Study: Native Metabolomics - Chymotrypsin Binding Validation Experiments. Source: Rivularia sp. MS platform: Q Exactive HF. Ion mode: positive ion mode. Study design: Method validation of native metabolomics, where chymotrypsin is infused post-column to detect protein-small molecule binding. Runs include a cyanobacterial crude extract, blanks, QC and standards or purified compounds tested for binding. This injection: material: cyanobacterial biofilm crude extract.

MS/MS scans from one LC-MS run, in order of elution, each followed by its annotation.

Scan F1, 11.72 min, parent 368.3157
**Strong** 74.097 [C4H12N+]
**Medium** 57.071 [C4H9+]	114.055 [C5H8NO2+]
Call: Ion C22H42NO3+, likely [M+H]+ of C22H41NO3; structure open.

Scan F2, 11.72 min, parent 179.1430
**Strong** 67.055 [C5H7+]	79.055 [C6H7+]	81.070 [C6H9+ loss of C6H10O]	83.050 [C5H7O+ loss of C7H12]	91.055 [C7H7+ loss of C5H12O]	93.070 [C7H9+ loss of C5H10O]	95.086 [C7H11+ loss of C5H8O]	97.065 [C6H9O+ loss of C6H10]	105.070 [C8H9+ loss of C4H10O]	119.086 [C9H11+ loss of C3H8O]	133.101 [C10H13+ loss of C2H6O]	179.143 [C12H19O+ precursor]
**Medium** 55.055 [C4H7+]	69.070 [C5H9+]	81.034	83.086 [C6H11+ loss of C6H8O]	109.101 [C8H13+ loss of C4H6O]	161.132 [C12H17+ loss of H2O]
Call: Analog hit: FA 18:2 | [M+H-H2O]+ | delta -84.0939 | -C6H12. (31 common, 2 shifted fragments) That gives C12H19O+.

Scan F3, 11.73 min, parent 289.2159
**Strong** 69.070 [C5H9+]	81.070 [C6H9+]	91.055 [C7H7+]	93.070 [C7H9+]	95.086 [C7H11+]	105.070 [C8H9+]	119.086 [C9H11+]	131.086 [C10H11+]	133.101 [C10H13+]	145.101 [C11H13+]	147.117 [C11H15+]	159.117 [C12H15+]	187.148 [C14H19+]	229.159 [C16H21O+ loss of C3H8O]	247.169 [C16H23O2+ loss of C3H6]	289.216 [C19H29O2+ precursor]
**Medium** 107.086 [C8H11+]	109.102 [C8H13+]
Call: Composition C19H29O2+; not identified further.

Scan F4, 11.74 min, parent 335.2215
**Strong** 69.070 [C5H9+]	81.070 [C6H9+]	91.055 [C7H7+]	95.086 [C7H11+]	105.070 [C8H9+]	133.101 [C10H13+]	177.091 [C11H13O2+]
**Medium** 57.071 [C4H9+]	93.070 [C7H9+]	107.086 [C8H11+]	109.102 [C8H13+]	119.086 [C9H11+]	125.024 [C6H5O3+]	131.086 [C10H11+]	145.101 [C11H13+]	159.117 [C12H15+]	173.132 [C13H17+]	271.206 [C19H27O+ loss of CH2O2 + H2O]
Call: Ion C20H31O4+, likely [M+H]+ of C20H30O4; structure open.

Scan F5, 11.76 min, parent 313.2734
**Strong** 57.034 [C3H5O+]	57.071 [C4H9+]	71.086 [C5H11+]	85.102 [C6H13+]	95.086 [C7H11+]	313.274 [C19H37O3+ precursor]
**Medium** 55.055 [C4H7+]	67.055 [C5H7+]	69.070 [C5H9+]	81.070 [C6H9+]	83.086 [C6H11+]	89.060	97.102 [C7H13+]	103.076 [C5H11O2+]	109.101 [C8H13+]	123.117 [C9H15+]	257.247 [C16H33O2+ loss of C3H4O]
**Weak** 239.237 [C16H31O+ loss of C3H6O2]
Call: [M+H-H2O]+ of MG 16:0, C19H38O4.
